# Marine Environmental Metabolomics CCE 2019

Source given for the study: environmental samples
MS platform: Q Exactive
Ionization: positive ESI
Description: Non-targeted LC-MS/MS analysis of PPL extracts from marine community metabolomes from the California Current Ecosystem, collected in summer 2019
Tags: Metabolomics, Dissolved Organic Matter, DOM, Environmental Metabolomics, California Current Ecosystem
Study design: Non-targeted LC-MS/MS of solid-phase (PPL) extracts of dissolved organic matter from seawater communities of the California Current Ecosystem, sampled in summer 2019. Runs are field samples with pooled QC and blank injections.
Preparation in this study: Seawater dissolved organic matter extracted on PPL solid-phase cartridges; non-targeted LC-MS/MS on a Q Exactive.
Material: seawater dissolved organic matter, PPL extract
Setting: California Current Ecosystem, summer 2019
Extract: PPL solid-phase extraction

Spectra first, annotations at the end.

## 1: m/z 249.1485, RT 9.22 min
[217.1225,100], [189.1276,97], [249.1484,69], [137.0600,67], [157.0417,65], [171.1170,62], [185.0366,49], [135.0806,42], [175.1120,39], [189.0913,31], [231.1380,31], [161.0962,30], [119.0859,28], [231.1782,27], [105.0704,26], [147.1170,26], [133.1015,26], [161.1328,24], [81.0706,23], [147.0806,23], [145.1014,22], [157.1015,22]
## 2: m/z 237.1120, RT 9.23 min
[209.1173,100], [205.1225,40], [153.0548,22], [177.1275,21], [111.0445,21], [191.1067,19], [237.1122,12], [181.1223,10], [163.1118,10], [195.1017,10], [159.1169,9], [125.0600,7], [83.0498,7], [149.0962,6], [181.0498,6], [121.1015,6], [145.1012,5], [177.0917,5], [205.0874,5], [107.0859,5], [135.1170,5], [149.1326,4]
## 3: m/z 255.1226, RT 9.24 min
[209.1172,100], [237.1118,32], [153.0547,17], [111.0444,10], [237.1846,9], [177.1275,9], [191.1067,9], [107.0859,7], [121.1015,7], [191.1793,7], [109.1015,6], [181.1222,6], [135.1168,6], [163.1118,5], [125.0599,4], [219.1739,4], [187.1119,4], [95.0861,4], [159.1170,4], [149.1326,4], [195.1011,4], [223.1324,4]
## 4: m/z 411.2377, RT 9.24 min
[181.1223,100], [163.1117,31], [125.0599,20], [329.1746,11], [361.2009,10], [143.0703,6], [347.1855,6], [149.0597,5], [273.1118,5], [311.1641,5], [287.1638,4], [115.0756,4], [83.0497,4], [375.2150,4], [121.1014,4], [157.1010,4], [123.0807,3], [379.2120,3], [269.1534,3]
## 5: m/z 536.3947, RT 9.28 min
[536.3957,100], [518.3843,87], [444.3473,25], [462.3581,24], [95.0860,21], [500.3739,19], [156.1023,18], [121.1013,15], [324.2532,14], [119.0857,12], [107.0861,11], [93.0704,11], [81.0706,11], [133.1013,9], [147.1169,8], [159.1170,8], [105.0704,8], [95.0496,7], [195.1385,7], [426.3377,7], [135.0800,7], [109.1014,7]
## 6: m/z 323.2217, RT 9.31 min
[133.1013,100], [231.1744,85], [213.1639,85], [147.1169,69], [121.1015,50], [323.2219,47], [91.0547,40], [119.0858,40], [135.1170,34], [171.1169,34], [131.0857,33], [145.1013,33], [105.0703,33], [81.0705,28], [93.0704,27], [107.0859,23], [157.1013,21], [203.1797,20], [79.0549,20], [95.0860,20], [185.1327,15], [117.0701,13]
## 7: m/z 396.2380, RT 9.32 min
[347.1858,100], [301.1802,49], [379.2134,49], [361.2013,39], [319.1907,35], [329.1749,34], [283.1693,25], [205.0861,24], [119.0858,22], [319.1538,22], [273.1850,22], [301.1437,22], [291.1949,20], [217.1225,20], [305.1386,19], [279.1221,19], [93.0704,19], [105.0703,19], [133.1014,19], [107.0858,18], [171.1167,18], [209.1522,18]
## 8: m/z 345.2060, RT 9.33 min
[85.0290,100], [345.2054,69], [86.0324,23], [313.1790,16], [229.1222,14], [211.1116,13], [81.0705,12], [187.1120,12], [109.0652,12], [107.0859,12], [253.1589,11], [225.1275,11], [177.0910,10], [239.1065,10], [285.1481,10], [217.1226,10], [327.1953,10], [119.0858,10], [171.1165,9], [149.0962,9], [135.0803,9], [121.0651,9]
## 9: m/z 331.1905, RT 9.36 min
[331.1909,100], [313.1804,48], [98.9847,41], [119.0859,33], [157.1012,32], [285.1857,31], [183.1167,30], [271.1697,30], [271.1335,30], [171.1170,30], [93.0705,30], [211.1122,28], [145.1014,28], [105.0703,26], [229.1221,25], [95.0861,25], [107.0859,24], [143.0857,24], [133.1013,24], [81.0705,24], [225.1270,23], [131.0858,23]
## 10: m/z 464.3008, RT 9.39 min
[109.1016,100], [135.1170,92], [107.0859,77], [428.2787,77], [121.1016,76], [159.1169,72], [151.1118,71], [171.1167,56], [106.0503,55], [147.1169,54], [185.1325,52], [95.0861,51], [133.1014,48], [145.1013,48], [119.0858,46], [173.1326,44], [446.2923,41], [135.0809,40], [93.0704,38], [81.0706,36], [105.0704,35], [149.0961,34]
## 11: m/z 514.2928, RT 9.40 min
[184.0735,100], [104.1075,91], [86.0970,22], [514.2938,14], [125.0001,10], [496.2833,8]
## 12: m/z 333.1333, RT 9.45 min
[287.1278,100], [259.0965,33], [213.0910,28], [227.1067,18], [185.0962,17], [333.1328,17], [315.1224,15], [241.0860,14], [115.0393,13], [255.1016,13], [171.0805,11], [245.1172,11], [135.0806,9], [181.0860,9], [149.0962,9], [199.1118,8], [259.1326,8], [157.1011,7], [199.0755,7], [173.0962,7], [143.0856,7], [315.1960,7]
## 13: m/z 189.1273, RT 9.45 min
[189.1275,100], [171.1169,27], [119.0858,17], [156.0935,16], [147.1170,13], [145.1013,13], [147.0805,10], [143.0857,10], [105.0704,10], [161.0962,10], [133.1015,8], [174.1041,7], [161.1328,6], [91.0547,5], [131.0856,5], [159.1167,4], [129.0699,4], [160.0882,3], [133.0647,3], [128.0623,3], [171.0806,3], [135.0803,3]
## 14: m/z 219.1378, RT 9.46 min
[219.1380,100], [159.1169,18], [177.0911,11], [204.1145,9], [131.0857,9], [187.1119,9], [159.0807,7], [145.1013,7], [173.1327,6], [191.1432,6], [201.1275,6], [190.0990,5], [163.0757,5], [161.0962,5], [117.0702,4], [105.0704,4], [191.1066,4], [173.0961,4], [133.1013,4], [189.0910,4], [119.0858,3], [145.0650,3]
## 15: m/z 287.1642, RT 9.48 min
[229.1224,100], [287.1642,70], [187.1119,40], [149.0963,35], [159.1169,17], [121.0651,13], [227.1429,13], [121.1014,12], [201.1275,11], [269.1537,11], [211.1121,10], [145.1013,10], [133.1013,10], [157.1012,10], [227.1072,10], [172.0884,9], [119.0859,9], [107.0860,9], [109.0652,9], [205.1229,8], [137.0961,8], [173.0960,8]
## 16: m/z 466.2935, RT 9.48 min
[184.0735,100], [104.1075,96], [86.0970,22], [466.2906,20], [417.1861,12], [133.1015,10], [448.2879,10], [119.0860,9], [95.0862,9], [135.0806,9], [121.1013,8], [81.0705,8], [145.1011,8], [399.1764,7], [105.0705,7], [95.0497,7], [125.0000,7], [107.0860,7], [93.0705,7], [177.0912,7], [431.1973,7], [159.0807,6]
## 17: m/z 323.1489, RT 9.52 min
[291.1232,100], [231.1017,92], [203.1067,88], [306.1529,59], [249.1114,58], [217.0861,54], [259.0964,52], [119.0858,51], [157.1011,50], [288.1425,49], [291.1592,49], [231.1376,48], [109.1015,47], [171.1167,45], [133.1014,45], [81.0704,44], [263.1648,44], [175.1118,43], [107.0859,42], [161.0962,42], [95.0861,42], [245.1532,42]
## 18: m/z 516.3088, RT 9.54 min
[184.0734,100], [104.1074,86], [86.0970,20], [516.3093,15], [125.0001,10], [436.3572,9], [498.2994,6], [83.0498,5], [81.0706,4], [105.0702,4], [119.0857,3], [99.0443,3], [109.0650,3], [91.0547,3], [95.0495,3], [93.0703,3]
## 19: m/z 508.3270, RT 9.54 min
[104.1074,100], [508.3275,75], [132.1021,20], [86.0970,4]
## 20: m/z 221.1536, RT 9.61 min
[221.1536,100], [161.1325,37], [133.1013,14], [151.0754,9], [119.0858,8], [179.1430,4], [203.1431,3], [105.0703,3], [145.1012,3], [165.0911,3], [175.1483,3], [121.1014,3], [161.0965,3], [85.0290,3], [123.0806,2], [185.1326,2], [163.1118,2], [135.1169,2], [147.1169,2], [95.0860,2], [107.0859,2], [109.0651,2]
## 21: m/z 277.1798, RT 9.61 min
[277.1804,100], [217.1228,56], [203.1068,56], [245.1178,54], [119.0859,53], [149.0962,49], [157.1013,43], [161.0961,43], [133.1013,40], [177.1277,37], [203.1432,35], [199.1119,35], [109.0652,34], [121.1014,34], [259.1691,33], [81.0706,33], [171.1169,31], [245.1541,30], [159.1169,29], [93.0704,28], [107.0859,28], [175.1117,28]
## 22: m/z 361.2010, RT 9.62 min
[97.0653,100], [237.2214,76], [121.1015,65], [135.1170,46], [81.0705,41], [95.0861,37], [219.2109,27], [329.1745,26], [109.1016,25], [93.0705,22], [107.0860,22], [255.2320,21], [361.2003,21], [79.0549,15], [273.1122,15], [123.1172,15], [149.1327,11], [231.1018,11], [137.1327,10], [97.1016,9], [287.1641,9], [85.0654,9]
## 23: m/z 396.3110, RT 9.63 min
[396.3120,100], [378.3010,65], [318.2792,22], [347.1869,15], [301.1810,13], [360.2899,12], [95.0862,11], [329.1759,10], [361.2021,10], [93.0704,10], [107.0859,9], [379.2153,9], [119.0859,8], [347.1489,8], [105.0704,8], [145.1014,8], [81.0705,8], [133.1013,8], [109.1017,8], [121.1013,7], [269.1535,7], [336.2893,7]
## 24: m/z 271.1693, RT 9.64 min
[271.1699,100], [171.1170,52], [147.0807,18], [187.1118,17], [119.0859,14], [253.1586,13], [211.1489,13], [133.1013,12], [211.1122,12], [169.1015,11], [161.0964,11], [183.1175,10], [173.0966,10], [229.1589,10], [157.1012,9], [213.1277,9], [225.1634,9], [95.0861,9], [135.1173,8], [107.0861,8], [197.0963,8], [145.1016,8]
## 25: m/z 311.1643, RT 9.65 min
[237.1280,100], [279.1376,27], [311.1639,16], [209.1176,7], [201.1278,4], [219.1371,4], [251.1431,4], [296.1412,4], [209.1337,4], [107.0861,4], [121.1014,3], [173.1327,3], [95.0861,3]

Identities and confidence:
1 (249.1485): Ion formula C15H21O3+; adduct and structure open.
Assigned peaks: 81.0706 C6H9+; 105.0704 C8H9+; 119.0859 C9H11+; 135.0806 C9H11O+; 137.0600 C8H9O2+; 147.0806 C10H11O+; 147.1170 C11H15+; 157.1015 C12H13+ (loss of C3H8O3); 161.0962 C11H13O+ (loss of C4H8O2); 161.1328 C12H17+ (loss of C3H4O3); 171.1170 C13H15+ (loss of C2H6O3); 175.1120 C12H15O+ (loss of C3H6O2); 189.0913 C12H13O2+ (loss of C3H8O); 189.1276 C13H17O+ (loss of C2H4O2); 217.1225 C14H17O2+ (loss of CH4O); 231.1380 C15H19O2+ (loss of H2O); 249.1484 precursor
2 (237.1120): Ion formula C13H17O4+; adduct and structure open.
Assigned peaks: 83.0498 C5H7O+; 107.0859 C8H11+; 111.0445 C6H7O2+; 121.1015 C9H13+; 125.0600 C7H9O2+; 135.1170 C10H15+; 149.0962 C10H13O+ (loss of C3H4O3); 149.1326 C11H17+ (loss of C2O4); 153.0548 C8H9O3+ (loss of C5H8O); 159.1169 C12H15+ (loss of CH2O4); 163.1118 C11H15O+ (loss of C2H2O3); 177.0917 C11H13O2+ (loss of C2H4O2); 181.0498 C9H9O4+ (loss of C4H8); 181.1223 C11H17O2+ (loss of C2O2); 191.1067 C12H15O2+ (loss of CH2O2); 195.1017 C11H15O3+ (loss of C2H2O); 205.0874 C12H13O3+ (loss of CH4O); 209.1173 C12H17O3+ (loss of CO); 237.1122 precursor
3 (255.1226): C13H19O5+; most likely C13H18O5 as [M+H]+. No structure assigned.
Assigned peaks: 95.0861 C7H11+; 107.0859 C8H11+; 109.1015 C8H13+; 111.0444 C6H7O2+; 121.1015 C9H13+; 125.0599 C7H9O2+; 135.1168 C10H15+; 149.1326 C11H17+; 153.0547 C8H9O3+; 159.1170 C12H15+ (loss of CH4O5); 163.1118 C11H15O+ (loss of C2H4O4); 177.1275 C12H17O+ (loss of CH2O4); 181.1222 C11H17O2+ (loss of C2H2O3); 191.1067 C12H15O2+ (loss of CH2O2 + H2O); 209.1172 C12H17O3+ (loss of CH2O2); 237.1118 C13H17O4+ (loss of H2O)
4 (411.2377): C22H35O7+; most likely C22H34O7 as [M+H]+. No structure assigned.
Assigned peaks: 115.0756 C6H11O2+; 125.0599 C7H9O2+; 143.0703 C7H11O3+; 149.0597 C9H9O2+; 163.1117 C11H15O+; 181.1223 C11H17O2+; 347.1855 C20H27O5+ (loss of C2H8O2)
5 (536.3947): Ion formula C31H54NO6+; adduct and structure open.
Assigned peaks: 81.0706 C6H9+; 93.0704 C7H9+; 95.0496 C6H7O+; 95.0860 C7H11+; 105.0704 C8H9+; 107.0861 C8H11+; 109.1014 C8H13+; 119.0857 C9H11+; 121.1013 C9H13+; 135.0800 C9H11O+; 147.1169 C11H15+; 156.1023 C8H14NO2+; 159.1170 C12H15+; 195.1385 C12H19O2+; 426.3377 C28H44NO2+; 444.3473 C28H46NO3+ (loss of C3H8O3); 462.3581 C28H48NO4+ (loss of C3H6O2); 500.3739 C31H50NO4+ (loss of 2 H2O); 518.3843 C31H52NO5+ (loss of H2O); 536.3957 precursor
6 (323.2217): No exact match. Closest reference: Dehydroepiandrosterone, CC12CCC3C(CC=C4CC(O)CCC43C)C1CCC2=O ([M+H]+ 289.2162), shifted by +34.0055 (+H2O2). (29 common, 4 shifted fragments) Ion C19H31O4+, neutral C19H30O4. The scaffold is a hypothesis.
Assigned peaks: 79.0549 C6H7+; 81.0705 C6H9+; 91.0547 C7H7+; 93.0704 C7H9+; 95.0860 C7H11+; 105.0703 C8H9+; 107.0859 C8H11+; 117.0701 C9H9+; 119.0858 C9H11+; 121.1015 C9H13+; 131.0857 C10H11+; 135.1170 C10H15+; 147.1169 C11H15+; 157.1013 C12H13+; 171.1169 C13H15+; 213.1639 C16H21+; 231.1744 C16H23O+ (loss of C3H8O3); 323.2219 precursor
7 (396.2380): C21H34NO6+; most likely C21H30O6 as [M+NH4]+. No structure assigned.
Assigned peaks: 93.0704 C7H9+; 105.0703 C8H9+; 107.0858 C8H11+; 119.0858 C9H11+; 171.1167 C13H15+; 205.0861 C12H13O3+; 217.1225 C14H17O2+; 273.1850 C18H25O2+; 283.1693 C19H23O2+; 301.1437 C18H21O4+ (loss of C3H13NO2); 301.1802 C19H25O3+ (loss of C2H9NO3); 319.1907 C19H27O4+ (loss of C2H7NO2); 329.1749 C20H25O4+ (loss of CH9NO2); 347.1858 C20H27O5+ (loss of CH7NO); 361.2013 C21H29O5+ (loss of H2O + NH3); 379.2134 C21H31O6+ (loss of NH3)
8 (345.2060): Ion formula C21H29O4+; adduct and structure open.
Assigned peaks: 81.0705 C6H9+; 85.0290 C4H5O2+; 107.0859 C8H11+; 109.0652 C7H9O+; 119.0858 C9H11+; 121.0651 C8H9O+; 135.0803 C9H11O+; 149.0962 C10H13O+; 171.1165 C13H15+; 177.0910 C11H13O2+; 187.1120 C13H15O+; 211.1116 C15H15O+; 217.1226 C14H17O2+; 225.1275 C16H17O+; 229.1222 C15H17O2+; 253.1589 C18H21O+ (loss of C3H8O3); 345.2054 precursor
9 (331.1905): Ion formula C20H27O4+; adduct and structure open.
Assigned peaks: 81.0705 C6H9+; 93.0705 C7H9+; 95.0861 C7H11+; 105.0703 C8H9+; 107.0859 C8H11+; 119.0859 C9H11+; 131.0858 C10H11+; 143.0857 C11H11+; 157.1012 C12H13+; 171.1170 C13H15+; 183.1167 C14H15+; 211.1122 C15H15O+; 229.1221 C15H17O2+; 271.1335 C17H19O3+ (loss of C3H8O); 271.1697 C18H23O2+ (loss of C2H4O2); 285.1857 C19H25O2+ (loss of CH2O2); 313.1804 C20H25O3+ (loss of H2O); 331.1909 precursor
10 (464.3008): Ion formula C26H42NO6+; adduct and structure open.
Assigned peaks: 81.0706 C6H9+; 93.0704 C7H9+; 95.0861 C7H11+; 105.0704 C8H9+; 106.0503 C3H8NO3+; 107.0859 C8H11+; 109.1016 C8H13+; 119.0858 C9H11+; 121.1016 C9H13+; 135.0809 C9H11O+; 135.1170 C10H15+; 147.1169 C11H15+; 149.0961 C10H13O+; 151.1118 C10H15O+; 159.1169 C12H15+; 171.1167 C13H15+; 173.1326 C13H17+; 185.1325 C14H17+; 446.2923 C26H40NO5+ (loss of H2O)
11 (514.2928): lysophosphatidylcholine; LPC 18:5; C26H44NO7P; [M+H]+. Double-bond position and branching are not determined.
Assigned peaks: 86.0970 C5H12N+; 104.1075 C5H14NO+; 125.0001 C2H6O4P+; 184.0735 C5H15NO4P+; 496.2833 C26H43NO6P+ (loss of H2O); 514.2938 precursor
12 (333.1333): C18H21O6+; most likely C18H20O6 as [M+H]+. No structure assigned.
Assigned peaks: 115.0393 C5H7O3+; 135.0806 C9H11O+; 143.0856 C11H11+; 149.0962 C10H13O+; 157.1011 C12H13+; 171.0805 C12H11O+; 173.0962 C12H13O+; 181.0860 C10H13O3+; 185.0962 C13H13O+; 199.0755 C13H11O2+; 199.1118 C14H15O+; 213.0910 C14H13O2+; 227.1067 C15H15O2+; 241.0860 C15H13O3+ (loss of C3H8O3); 245.1172 C15H17O3+ (loss of C3H4O3); 255.1016 C16H15O3+ (loss of C2H6O3); 259.0965 C15H15O4+ (loss of C3H6O2); 287.1278 C17H19O4+ (loss of CH2O2); 333.1328 precursor
13 (189.1273): Ion formula C13H17O+; adduct and structure open.
Assigned peaks: 91.0547 C7H7+ (loss of C6H10O); 105.0704 C8H9+ (loss of C5H8O); 119.0858 C9H11+ (loss of C4H6O); 128.0623 C10H8+•; 129.0699 C10H9+ (loss of C3H8O); 131.0856 C10H11+ (loss of C3H6O); 133.0647 C9H9O+ (loss of C4H8); 135.0803 C9H11O+ (loss of C4H6); 143.0857 C11H11+ (loss of C2H6O); 147.0805 C10H11O+ (loss of C3H6); 147.1170 C11H15+ (loss of C2H2O); 156.0935 C12H12+•; 159.1167 C12H15+ (loss of CH2O); 160.0882 C11H12O+•; 161.0962 C11H13O+ (loss of C2H4); 161.1328 C12H17+ (loss of CO); 171.1169 C13H15+ (loss of H2O); 174.1041 C12H14O+•; 189.1275 precursor
14 (219.1378): Ion formula C14H19O2+; adduct and structure open.
Assigned peaks: 105.0704 C8H9+; 117.0702 C9H9+; 119.0858 C9H11+; 131.0857 C10H11+ (loss of C4H8O2); 145.0650 C10H9O+ (loss of C4H10O); 159.0807 C11H11O+ (loss of C3H8O); 159.1169 C12H15+ (loss of C2H4O2); 161.0962 C11H13O+ (loss of C3H6O); 163.0757 C10H11O2+ (loss of C4H8); 173.0961 C12H13O+ (loss of C2H6O); 173.1327 C13H17+ (loss of CH2O2); 177.0911 C11H13O2+ (loss of C3H6); 187.1119 C13H15O+ (loss of CH4O); 189.0910 C12H13O2+ (loss of C2H6); 190.0990 C12H14O2+•; 191.1066 C12H15O2+ (loss of C2H4); 191.1432 C13H19O+ (loss of CO); 201.1275 C14H17O+ (loss of H2O); 204.1145 C13H16O2+•; 219.1380 precursor
15 (287.1642): Ion formula C18H23O3+; adduct and structure open.
Assigned peaks: 107.0860 C8H11+; 109.0652 C7H9O+; 119.0859 C9H11+; 121.0651 C8H9O+; 121.1014 C9H13+; 137.0961 C9H13O+; 149.0963 C10H13O+; 157.1012 C12H13+; 159.1169 C12H15+; 173.0960 C12H13O+; 187.1119 C13H15O+; 201.1275 C14H17O+ (loss of C4H6O2); 205.1229 C13H17O2+ (loss of C5H6O); 211.1121 C15H15O+ (loss of C3H8O2); 227.1072 C15H15O2+ (loss of C3H8O); 227.1429 C16H19O+ (loss of C2H4O2); 229.1224 C15H17O2+ (loss of C3H6O); 269.1537 C18H21O2+ (loss of H2O); 287.1642 precursor
16 (466.2935): [M+H]+ of LPC 14:1, C22H44NO7P (rule-based lipid annotation). Double-bond position and branching are not determined.
Assigned peaks: 81.0705 C6H9+; 86.0970 C5H12N+; 93.0705 C7H9+; 95.0497 C6H7O+; 95.0862 C7H11+; 104.1075 C5H14NO+; 105.0705 C8H9+; 107.0860 C8H11+; 119.0860 C9H11+; 121.1013 C9H13+; 125.0000 C2H6O4P+; 135.0806 C9H11O+; 159.0807 C11H11O+; 177.0912 C11H13O2+; 184.0735 C5H15NO4P+; 466.2906 precursor
17 (323.1489): Ion formula C17H23O6+; adduct and structure open.
Assigned peaks: 81.0704 C6H9+; 95.0861 C7H11+; 107.0859 C8H11+; 109.1015 C8H13+; 119.0858 C9H11+; 157.1011 C12H13+; 161.0962 C11H13O+; 171.1167 C13H15+; 175.1118 C12H15O+; 203.1067 C13H15O2+; 217.0861 C13H13O3+; 231.1017 C14H15O3+ (loss of C3H8O3); 259.0964 C15H15O4+ (loss of C2H8O2); 291.1232 C16H19O5+ (loss of CH4O)
18 (516.3088): [M+H]+ of LPC 18:4, C26H46NO7P (rule-based lipid annotation). The chain is known only by its carbons and double bonds.
Assigned peaks: 81.0706 C6H9+; 83.0498 C5H7O+; 86.0970 C5H12N+; 104.1074 C5H14NO+; 125.0001 C2H6O4P+; 184.0734 C5H15NO4P+; 498.2994 C26H45NO6P+ (loss of H2O); 516.3093 precursor
19 (508.3270): Ion formula C28H46NO7+; adduct and structure open.
Assigned peaks: 104.1074 C5H14NO+; 132.1021 C6H14NO2+; 508.3275 precursor
20 (221.1536): Ion formula C14H21O2+; adduct and structure open.
Assigned peaks: 85.0290 C4H5O2+; 95.0860 C7H11+; 105.0703 C8H9+; 107.0859 C8H11+; 109.0651 C7H9O+; 119.0858 C9H11+; 121.1014 C9H13+; 123.0806 C8H11O+ (loss of C6H10O); 135.1169 C10H15+ (loss of C4H6O2); 147.1169 C11H15+ (loss of C3H6O2); 151.0754 C9H11O2+ (loss of C5H10); 161.0965 C11H13O+ (loss of C3H8O); 161.1325 C12H17+ (loss of C2H4O2); 163.1118 C11H15O+ (loss of C3H6O); 165.0911 C10H13O2+ (loss of C4H8); 175.1483 C13H19+ (loss of CH2O2); 179.1430 C12H19O+ (loss of C2H2O); 185.1326 C14H17+ (loss of 2 H2O); 203.1431 C14H19O+ (loss of H2O); 221.1536 precursor
21 (277.1798): Ion formula C17H25O3+; adduct and structure open.
Assigned peaks: 81.0706 C6H9+; 93.0704 C7H9+; 107.0859 C8H11+; 109.0652 C7H9O+; 119.0859 C9H11+; 121.1014 C9H13+; 149.0962 C10H13O+; 157.1013 C12H13+; 159.1169 C12H15+; 161.0961 C11H13O+; 171.1169 C13H15+; 175.1117 C12H15O+; 177.1277 C12H17O+; 199.1119 C14H15O+ (loss of C3H10O2); 203.1068 C13H15O2+ (loss of C4H10O); 203.1432 C14H19O+ (loss of C3H6O2); 217.1228 C14H17O2+ (loss of C3H8O); 245.1541 C16H21O2+ (loss of CH4O); 259.1691 C17H23O2+ (loss of H2O); 277.1804 precursor
22 (361.2010): Ion formula C21H29O5+; adduct and structure open.
Assigned peaks: 79.0549 C6H7+; 81.0705 C6H9+; 85.0654 C5H9O+; 93.0705 C7H9+; 95.0861 C7H11+; 97.0653 C6H9O+; 97.1016 C7H13+; 107.0860 C8H11+; 109.1016 C8H13+; 121.1015 C9H13+; 123.1172 C9H15+; 135.1170 C10H15+; 137.1327 C10H17+; 149.1327 C11H17+; 231.1018 C14H15O3+; 273.1122 C16H17O4+ (loss of C5H12O); 287.1641 C18H23O3+ (loss of C3H6O2); 361.2003 precursor
23 (396.3110): Ion formula C23H42NO4+; adduct and structure open.
Assigned peaks: 81.0705 C6H9+; 93.0704 C7H9+; 95.0862 C7H11+; 105.0704 C8H9+; 107.0859 C8H11+; 109.1017 C8H13+; 119.0859 C9H11+; 121.1013 C9H13+; 318.2792 C21H36NO+ (loss of C2H6O3); 360.2899 C23H38NO2+ (loss of 2 H2O); 378.3010 C23H40NO3+ (loss of H2O); 396.3120 precursor
24 (271.1693): Ion formula C18H23O2+; adduct and structure open.
Assigned peaks: 95.0861 C7H11+; 107.0861 C8H11+; 119.0859 C9H11+; 135.1173 C10H15+; 147.0807 C10H11O+; 157.1012 C12H13+; 161.0964 C11H13O+; 169.1015 C13H13+; 171.1170 C13H15+; 173.0966 C12H13O+ (loss of C6H10O); 183.1175 C14H15+ (loss of C4H8O2); 187.1118 C13H15O+ (loss of C5H8O); 197.0963 C14H13O+ (loss of C4H10O); 211.1122 C15H15O+ (loss of C3H8O); 211.1489 C16H19+ (loss of C2H4O2); 213.1277 C15H17O+ (loss of C3H6O); 229.1589 C16H21O+ (loss of C2H2O); 253.1586 C18H21O+ (loss of H2O); 271.1699 precursor
25 (311.1643): Ion formula C20H23O3+; adduct and structure open.
Assigned peaks: 201.1278 C14H17O+; 209.1176 C12H17O3+; 237.1280 C17H17O+ (loss of C3H6O2); 251.1431 C18H19O+ (loss of C2H4O2); 311.1639 precursor
